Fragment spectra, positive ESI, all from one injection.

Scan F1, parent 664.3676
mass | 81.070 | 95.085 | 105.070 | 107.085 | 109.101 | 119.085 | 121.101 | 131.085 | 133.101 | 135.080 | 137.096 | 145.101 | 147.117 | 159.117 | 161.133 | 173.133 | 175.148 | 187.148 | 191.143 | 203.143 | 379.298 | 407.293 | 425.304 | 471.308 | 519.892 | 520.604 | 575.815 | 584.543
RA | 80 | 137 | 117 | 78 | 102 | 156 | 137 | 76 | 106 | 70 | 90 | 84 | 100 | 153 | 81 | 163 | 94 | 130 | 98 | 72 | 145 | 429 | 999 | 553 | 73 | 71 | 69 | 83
ion | C6H9+ | C7H11+ | C8H9+ | C8H11+ | C8H13+ | C9H11+ | C9H13+ | C10H11+ | C10H13+ | C9H11O+ | C9H13O+ | C11H13+ | C11H15+ | C12H15+ | C12H17+ | C13H17+ | C13H19+ | C14H19+ | C13H19O+ | C14H19O+ | - | C28H39O2+ | C28H41O3+ | C29H43O5+ | - | - | - | -
-> Likely formula C35H50O11 ([M+NH4]+, ion C35H54NO11+). tR 6.4 min.

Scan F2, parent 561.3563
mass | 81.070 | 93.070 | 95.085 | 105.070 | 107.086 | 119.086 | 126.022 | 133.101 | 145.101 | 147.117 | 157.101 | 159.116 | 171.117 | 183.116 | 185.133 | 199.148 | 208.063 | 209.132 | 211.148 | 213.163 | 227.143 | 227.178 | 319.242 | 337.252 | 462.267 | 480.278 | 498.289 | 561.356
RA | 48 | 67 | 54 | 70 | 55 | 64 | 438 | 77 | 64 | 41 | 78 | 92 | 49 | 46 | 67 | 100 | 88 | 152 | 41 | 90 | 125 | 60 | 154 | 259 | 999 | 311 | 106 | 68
ion | C6H9+ | C7H9+ | C7H11+ | C8H9+ | C8H11+ | C9H11+ | C2H8NO3S+ | C10H13+ | C11H13+ | C11H15+ | C12H13+ | C12H15+ | C13H15+ | C14H15+ | C14H17+ | C15H19+ | C7H14NO4S+ | - | C16H19+ | C16H21+ | C16H19O+ | - | C16H35N2O2S+ | C16H37N2O3S+ | C26H40NO4S+ (loss of C2H13NO3) | C26H42NO5S+ (loss of C2H11NO2) | C26H44NO6S+ (loss of C2H9NO) | precursor
-> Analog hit: Taurocholic acid | CC(CCC(=O)NCCS(=O)(=O)O)C1CCC2C3C(O)CC4CC(O)CCC4(C)C3CC(O)C12C | [M+NH4]+ | delta +28.0313 | +C2H4. 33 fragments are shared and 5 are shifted. Ion C28H53N2O7S+, neutral C28H49NO7S. Treat the relationship as a lead only. tR 6.1 min.

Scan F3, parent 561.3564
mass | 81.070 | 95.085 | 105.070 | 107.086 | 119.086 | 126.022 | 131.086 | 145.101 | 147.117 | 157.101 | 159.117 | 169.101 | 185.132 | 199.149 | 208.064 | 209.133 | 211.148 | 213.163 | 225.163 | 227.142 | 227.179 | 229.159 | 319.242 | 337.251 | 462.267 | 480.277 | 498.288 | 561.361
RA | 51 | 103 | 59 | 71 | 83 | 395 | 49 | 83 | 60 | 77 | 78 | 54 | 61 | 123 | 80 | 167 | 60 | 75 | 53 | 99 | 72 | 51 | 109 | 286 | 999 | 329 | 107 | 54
ion | C6H9+ | C7H11+ | C8H9+ | C8H11+ | C9H11+ | C2H8NO3S+ | C10H11+ | C11H13+ | C11H15+ | C12H13+ | C12H15+ | C13H13+ | C14H17+ | C15H19+ | C7H14NO4S+ | C16H17+ | C16H19+ | C16H21+ | C17H21+ | C16H19O+ | C17H23+ | - | C16H35N2O2S+ | C16H37N2O3S+ | C26H40NO4S+ (loss of C2H13NO3) | C26H42NO5S+ (loss of C2H11NO2) | C26H44NO6S+ (loss of C2H9NO) | precursor
-> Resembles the [M+NH4]+ spectrum of Taurocholic acid (CC(CCC(=O)NCCS(=O)(=O)O)C1CCC2C3C(O)CC4CC(O)CCC4(C)C3CC(O)C12C, m/z 533.3255); the precursor differs by +C2H4. (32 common, 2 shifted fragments) Formula C28H49NO7S, [M+NH4]+. The link is tentative. tR 6.1 min.

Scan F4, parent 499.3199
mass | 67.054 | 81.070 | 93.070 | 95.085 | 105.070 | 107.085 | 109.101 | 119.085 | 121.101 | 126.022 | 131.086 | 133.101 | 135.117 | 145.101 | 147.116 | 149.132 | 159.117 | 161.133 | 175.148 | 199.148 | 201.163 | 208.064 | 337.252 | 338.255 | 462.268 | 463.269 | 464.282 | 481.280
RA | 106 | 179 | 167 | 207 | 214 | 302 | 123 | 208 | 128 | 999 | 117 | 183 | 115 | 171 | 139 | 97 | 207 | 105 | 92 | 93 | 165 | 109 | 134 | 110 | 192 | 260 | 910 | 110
ion | C5H7+ | C6H9+ | C7H9+ | C7H11+ | C8H9+ | C8H11+ | C8H13+ | C9H11+ | C9H13+ | C2H8NO3S+ | C10H11+ | C10H13+ | C10H15+ | C11H13+ | C11H15+ | C11H17+ | C12H15+ | C12H17+ | C13H19+ | C15H19+ | C15H21+ | C7H14NO4S+ | - | C19H34N2O3+• | - | - | C26H42NO4S+ (loss of H2O + NH3) | -
-> Ion formula probably C26H47N2O5S+. Likely class: Steroids and steroid derivatives. tR 6.2 min.
Candidates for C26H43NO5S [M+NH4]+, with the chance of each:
CC(CCC(=O)NCCS(=O)(=O)O)C1CCC2C3CC=C4CC(O)CCC4(C)C3CCC12C, p=0.08
CC(CCC(=O)NCCS(=O)(=O)O)C1CCC2C3C(O)CC4CC=CCC4(C)C3CCC12C (in silico), p=0.03
none of these, p=0.89

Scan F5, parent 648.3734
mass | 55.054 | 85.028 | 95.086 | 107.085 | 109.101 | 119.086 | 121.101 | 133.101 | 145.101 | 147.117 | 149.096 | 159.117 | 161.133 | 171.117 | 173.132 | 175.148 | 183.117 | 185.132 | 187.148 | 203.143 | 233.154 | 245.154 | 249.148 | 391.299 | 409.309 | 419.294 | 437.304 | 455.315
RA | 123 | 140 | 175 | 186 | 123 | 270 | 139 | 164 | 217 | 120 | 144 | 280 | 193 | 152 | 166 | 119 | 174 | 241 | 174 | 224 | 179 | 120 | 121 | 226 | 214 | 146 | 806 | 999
ion | C4H7+ | C4H5O2+ | C7H11+ | C8H11+ | C8H13+ | C9H11+ | C9H13+ | C10H13+ | C11H13+ | C11H15+ | C10H13O+ | C12H15+ | C12H17+ | C13H15+ | C13H17+ | C13H19+ | C14H15+ | C14H17+ | C14H19+ | C14H19O+ | C15H21O2+ | C16H21O2+ | C15H21O3+ | C28H39O+ | C28H41O2+ | C29H39O2+ | C29H41O3+ | C29H43O4+
-> Likely formula C35H50O10 ([M+NH4]+, ion C35H54NO10+). tR 6.9 min.

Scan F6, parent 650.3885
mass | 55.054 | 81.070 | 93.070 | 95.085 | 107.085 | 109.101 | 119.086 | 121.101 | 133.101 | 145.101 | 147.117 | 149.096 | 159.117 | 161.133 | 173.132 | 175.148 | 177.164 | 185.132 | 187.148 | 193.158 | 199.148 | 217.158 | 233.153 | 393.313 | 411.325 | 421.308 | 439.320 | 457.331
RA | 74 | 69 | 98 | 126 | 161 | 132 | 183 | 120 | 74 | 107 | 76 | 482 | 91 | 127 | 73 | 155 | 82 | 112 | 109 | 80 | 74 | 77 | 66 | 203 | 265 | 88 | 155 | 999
ion | C4H7+ | C6H9+ | C7H9+ | C7H11+ | C8H11+ | C8H13+ | C9H11+ | C9H13+ | C10H13+ | C11H13+ | C11H15+ | C10H13O+ | C12H15+ | C12H17+ | C13H17+ | C13H19+ | C13H21+ | C14H17+ | C14H19+ | C13H21O+ | C15H19+ | C15H21O+ | C15H21O2+ | - | C28H43O2+ | C29H41O2+ | C29H43O3+ | C29H45O4+
-> Likely formula C35H52O10 ([M+NH4]+, ion C35H56NO10+). tR 6.2 min.

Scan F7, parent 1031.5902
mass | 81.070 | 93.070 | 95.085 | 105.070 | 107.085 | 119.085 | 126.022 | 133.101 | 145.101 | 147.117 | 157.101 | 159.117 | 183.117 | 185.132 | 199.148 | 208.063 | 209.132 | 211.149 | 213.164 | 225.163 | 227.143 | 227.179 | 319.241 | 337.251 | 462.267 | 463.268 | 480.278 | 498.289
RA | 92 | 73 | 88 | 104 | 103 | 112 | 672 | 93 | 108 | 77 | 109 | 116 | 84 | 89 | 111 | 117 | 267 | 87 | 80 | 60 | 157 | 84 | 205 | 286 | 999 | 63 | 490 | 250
ion | C6H9+ | C7H9+ | C7H11+ | C8H9+ | C8H11+ | C9H11+ | C2H8NO3S+ | C10H13+ | C11H13+ | C11H15+ | C12H13+ | C12H15+ | C14H15+ | C14H17+ | C15H19+ | C7H14NO4S+ | - | C16H19+ | C16H21+ | C17H21+ | C16H19O+ | C17H23+ | - | - | C26H40NO4S+ | - | C26H42NO5S+ | -
-> The ion is C52H91N2O14S2+. Likely class: Steroids and steroid derivatives. tR 6.0 min.
Candidates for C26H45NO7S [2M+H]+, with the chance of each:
taurohyocholic acid, CC(CCC(=O)NCCS(=O)(=O)O)C1CCC2C3C(O)C(O)C4CC(O)CCC4(C)C3CCC12C, p=0.30
none of these, p=0.70

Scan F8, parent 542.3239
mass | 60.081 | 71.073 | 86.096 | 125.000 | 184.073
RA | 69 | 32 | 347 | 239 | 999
ion | C3H10N+ | - | C5H12N+ | C2H6O4P+ | C5H15NO4P+
-> Lipid: LPC 20:5 (C28H48NO7P, [M+H]+). The chain is known only by its carbons and double bonds. tR 6.9 min.

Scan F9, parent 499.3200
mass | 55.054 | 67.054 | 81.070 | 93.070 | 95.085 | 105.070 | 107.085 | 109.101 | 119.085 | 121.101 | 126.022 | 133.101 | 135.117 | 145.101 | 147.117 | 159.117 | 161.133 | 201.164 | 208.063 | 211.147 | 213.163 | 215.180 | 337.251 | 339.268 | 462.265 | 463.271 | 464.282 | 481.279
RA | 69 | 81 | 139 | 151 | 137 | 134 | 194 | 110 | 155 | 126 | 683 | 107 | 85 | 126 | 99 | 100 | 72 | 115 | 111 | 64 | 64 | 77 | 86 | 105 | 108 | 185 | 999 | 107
ion | C4H7+ | C5H7+ | C6H9+ | C7H9+ | C7H11+ | C8H9+ | C8H11+ | C8H13+ | C9H11+ | C9H13+ | C2H8NO3S+ | C10H13+ | C10H15+ | C11H13+ | C11H15+ | C12H15+ | C12H17+ | C15H21+ | C7H14NO4S+ | C16H19+ | C16H21+ | C16H23+ | - | C24H35O+ | - | - | C26H42NO4S+ (loss of H2O + NH3) | -
-> Ion formula probably C26H47N2O5S+. tR 6.3 min.
Candidates, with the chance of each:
CC(CCC(=O)NCCS(=O)(=O)O)C1CCC2C3CC=C4CC(O)CCC4(C)C3CCC12C as [M+NH4]+, p=0.09
CC(CCC(=O)NCCS(=O)(=O)O)C1CCC2C3C(O)CC4CC=CCC4(C)C3CCC12C as [M+NH4]+ (in silico), p=0.03
CC(CCC(=O)NCCS(=O)(=O)O)C1CCC2C3C(O)CC4CC(N)CCC4(C)C3CCC12C as [M+H]+, p=0.03
none of these, p=0.85

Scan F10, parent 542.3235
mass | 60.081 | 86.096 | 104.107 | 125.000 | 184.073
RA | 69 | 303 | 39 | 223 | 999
ion | C3H10N+ | C5H12N+ | - | C2H6O4P+ | C5H15NO4P+
-> Level 3: LPC 20:5 | C28H48NO7P | [M+H]+. tR 7.0 min.

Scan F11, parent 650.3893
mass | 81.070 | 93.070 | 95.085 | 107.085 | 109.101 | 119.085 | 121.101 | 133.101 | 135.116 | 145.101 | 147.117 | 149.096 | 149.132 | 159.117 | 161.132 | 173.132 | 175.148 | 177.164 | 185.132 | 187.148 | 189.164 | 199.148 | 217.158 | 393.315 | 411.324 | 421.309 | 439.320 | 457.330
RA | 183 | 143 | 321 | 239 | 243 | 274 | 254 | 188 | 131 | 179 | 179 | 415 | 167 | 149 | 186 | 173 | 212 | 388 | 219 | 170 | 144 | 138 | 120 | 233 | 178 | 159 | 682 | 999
ion | C6H9+ | C7H9+ | C7H11+ | C8H11+ | C8H13+ | C9H11+ | C9H13+ | C10H13+ | C10H15+ | C11H13+ | C11H15+ | C10H13O+ | C11H17+ | C12H15+ | C12H17+ | C13H17+ | C13H19+ | C13H21+ | C14H17+ | C14H19+ | C14H21+ | C15H19+ | C15H21O+ | C28H41O+ | C28H43O2+ | C29H41O2+ | C29H43O3+ | C29H45O4+
-> Likely formula C35H52O10 ([M+NH4]+, ion C35H56NO10+). tR 6.4 min.

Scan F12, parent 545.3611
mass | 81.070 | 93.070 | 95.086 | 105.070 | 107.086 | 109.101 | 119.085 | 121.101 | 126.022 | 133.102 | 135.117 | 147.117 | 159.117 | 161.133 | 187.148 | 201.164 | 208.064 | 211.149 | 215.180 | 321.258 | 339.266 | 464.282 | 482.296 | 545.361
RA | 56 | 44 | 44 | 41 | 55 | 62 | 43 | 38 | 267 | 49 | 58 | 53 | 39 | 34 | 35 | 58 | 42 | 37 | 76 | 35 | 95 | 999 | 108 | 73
ion | C6H9+ | C7H9+ | C7H11+ | C8H9+ | C8H11+ | C8H13+ | C9H11+ | - | C2H8NO3S+ | C10H13+ | C10H15+ | C11H15+ | - | - | - | C15H21+ | C7H14NO4S+ | - | C16H23+ | - | - | C26H42NO4S+ (loss of C2H11NO2) | - | precursor
-> The ion is C28H53N2O6S+. Likely class: Steroids and steroid derivatives. tR 6.6 min.

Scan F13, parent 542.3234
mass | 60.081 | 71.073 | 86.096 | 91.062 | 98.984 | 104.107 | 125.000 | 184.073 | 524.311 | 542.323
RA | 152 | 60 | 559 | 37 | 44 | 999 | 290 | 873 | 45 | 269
ion | C3H10N+ | - | C5H12N+ | - | H4O4P+ | C5H14NO+ | C2H6O4P+ | C5H15NO4P+ | C28H47NO6P+ (loss of H2O) | precursor
-> Fragments are those of a lysophosphatidylcholine. Mass fits LPC 20:5, C28H48NO7P, as [M+H]+. tR 7.1 min.

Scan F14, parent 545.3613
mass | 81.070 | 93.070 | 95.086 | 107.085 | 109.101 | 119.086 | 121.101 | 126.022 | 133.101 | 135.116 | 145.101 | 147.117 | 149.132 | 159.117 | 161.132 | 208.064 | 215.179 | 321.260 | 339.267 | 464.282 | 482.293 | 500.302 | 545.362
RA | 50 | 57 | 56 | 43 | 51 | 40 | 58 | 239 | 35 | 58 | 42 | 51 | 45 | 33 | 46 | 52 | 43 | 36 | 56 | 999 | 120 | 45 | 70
ion | C6H9+ | C7H9+ | C7H11+ | C8H11+ | C8H13+ | - | C9H13+ | C2H8NO3S+ | - | C10H15+ | C11H13+ | C11H15+ | C11H17+ | - | C12H17+ | C7H14NO4S+ | C16H23+ | - | - | C26H42NO4S+ (loss of C2H11NO2) | C26H44NO5S+ (loss of C2H9NO) | C26H46NO6S+ (loss of C2H7N) | precursor
-> The ion is C28H53N2O6S+. Likely class: Steroids and steroid derivatives. tR 6.5 min.

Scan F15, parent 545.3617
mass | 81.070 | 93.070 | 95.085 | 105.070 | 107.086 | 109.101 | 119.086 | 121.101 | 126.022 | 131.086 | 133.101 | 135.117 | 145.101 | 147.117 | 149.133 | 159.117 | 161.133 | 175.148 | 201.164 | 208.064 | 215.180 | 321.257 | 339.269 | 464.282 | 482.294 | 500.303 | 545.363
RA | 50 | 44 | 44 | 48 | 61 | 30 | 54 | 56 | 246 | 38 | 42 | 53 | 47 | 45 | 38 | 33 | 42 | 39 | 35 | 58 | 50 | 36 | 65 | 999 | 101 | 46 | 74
ion | C6H9+ | C7H9+ | C7H11+ | C8H9+ | C8H11+ | - | C9H11+ | C9H13+ | C2H8NO3S+ | - | C10H13+ | C10H15+ | C11H13+ | C11H15+ | - | - | C12H17+ | - | - | C7H14NO4S+ | C16H23+ | - | - | C26H42NO4S+ (loss of C2H11NO2) | C26H44NO5S+ (loss of C2H9NO) | C26H46NO6S+ (loss of C2H7N) | precursor
-> The ion is C28H53N2O6S+. Likely class: Steroids and steroid derivatives. tR 6.6 min.

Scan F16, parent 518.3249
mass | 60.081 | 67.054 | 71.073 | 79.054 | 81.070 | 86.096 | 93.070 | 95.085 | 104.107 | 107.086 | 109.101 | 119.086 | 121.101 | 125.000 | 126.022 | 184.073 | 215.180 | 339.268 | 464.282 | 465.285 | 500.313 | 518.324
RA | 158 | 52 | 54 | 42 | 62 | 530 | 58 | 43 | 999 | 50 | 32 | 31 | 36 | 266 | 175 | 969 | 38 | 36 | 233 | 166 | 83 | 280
ion | C3H10N+ | C5H7+ | - | C6H7+ | C6H9+ | C5H12N+ | C7H9+ | C7H11+ | C5H14NO+ | C8H11+ | - | - | - | C2H6O4P+ | - | C5H15NO4P+ | - | - | - | - | C26H47NO6P+ (loss of H2O) | precursor
-> Level 3: LPC 18:3 | C26H48NO7P | [M+H]+. tR 7.1 min.

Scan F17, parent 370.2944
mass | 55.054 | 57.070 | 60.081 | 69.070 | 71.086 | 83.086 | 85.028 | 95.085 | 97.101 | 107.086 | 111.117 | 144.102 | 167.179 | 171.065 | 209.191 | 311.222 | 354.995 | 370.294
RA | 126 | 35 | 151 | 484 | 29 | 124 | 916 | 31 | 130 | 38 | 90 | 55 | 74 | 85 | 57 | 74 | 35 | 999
ion | C4H7+ | - | C3H10N+ | C5H9+ | - | C6H11+ | C4H5O2+ | - | C7H13+ | C8H11+ | C8H15+ | C7H14NO2+ | C12H23+ | C8H11O4+ | C14H25O+ | C18H31O4+ (loss of C3H9N) | - | precursor
-> acylcarnitine; CAR 14:1; C21H39NO4; [M+H]+. tR 6.4 min.

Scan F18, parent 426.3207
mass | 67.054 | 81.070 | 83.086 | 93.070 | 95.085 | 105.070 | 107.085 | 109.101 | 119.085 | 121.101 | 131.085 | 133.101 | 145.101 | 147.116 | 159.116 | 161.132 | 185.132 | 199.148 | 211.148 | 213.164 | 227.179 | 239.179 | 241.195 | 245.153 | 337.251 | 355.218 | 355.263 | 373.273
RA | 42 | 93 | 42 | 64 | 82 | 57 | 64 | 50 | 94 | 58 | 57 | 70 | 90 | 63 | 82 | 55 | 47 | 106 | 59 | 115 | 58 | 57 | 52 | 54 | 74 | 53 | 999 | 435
ion | C5H7+ | C6H9+ | C6H11+ | C7H9+ | C7H11+ | C8H9+ | C8H11+ | C8H13+ | C9H11+ | C9H13+ | C10H11+ | C10H13+ | C11H13+ | C11H15+ | C12H15+ | C12H17+ | C14H17+ | C15H19+ | C16H19+ | C16H21+ | C17H23+ | - | - | - | C24H33O+ (loss of H11NO4) | - | C24H35O2+ (loss of H9NO3) | C24H37O3+ (loss of 2 H2O + NH3)
-> Level 2: cholic acid | C24H40O5 | [M+NH4]+ | C1C(O)CCC2(C)C1CC(O)C1C2CC(O)C2(C)C(C(C)CCC(=O)O)CCC12. Compound class: Lipids and lipid-like molecules > Steroids and steroid derivatives. tR 6.2 min.

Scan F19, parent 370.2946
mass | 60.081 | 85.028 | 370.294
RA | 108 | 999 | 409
ion | C3H10N+ | C4H5O2+ | precursor
-> Level 3: CAR 14:1 | C21H39NO4 | [M+H]+. Double-bond position and branching are not determined. tR 6.4 min.

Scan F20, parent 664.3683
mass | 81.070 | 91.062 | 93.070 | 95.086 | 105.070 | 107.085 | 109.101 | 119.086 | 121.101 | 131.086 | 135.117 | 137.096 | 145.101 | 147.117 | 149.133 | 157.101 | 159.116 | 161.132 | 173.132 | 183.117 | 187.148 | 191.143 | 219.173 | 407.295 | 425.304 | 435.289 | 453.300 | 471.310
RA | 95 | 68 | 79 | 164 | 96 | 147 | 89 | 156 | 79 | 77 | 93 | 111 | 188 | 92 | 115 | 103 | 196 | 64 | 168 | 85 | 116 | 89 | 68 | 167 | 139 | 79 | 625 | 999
ion | C6H9+ | - | C7H9+ | C7H11+ | C8H9+ | C8H11+ | C8H13+ | C9H11+ | C9H13+ | C10H11+ | C10H15+ | C9H13O+ | C11H13+ | C11H15+ | C11H17+ | C12H13+ | C12H15+ | C12H17+ | C13H17+ | C14H15+ | C14H19+ | C13H19O+ | - | C28H39O2+ | C28H41O3+ | C29H39O3+ | C29H41O4+ | C29H43O5+
-> Likely formula C35H50O11 ([M+NH4]+, ion C35H54NO11+). tR 6.1 min.

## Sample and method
Organism: Mus musculus
Mass spectrometer: Q Exactive
Extract: 70% methanol
Genotype: wild type
Material: gallbladder
Project: BAAT knockout mouse metabolome
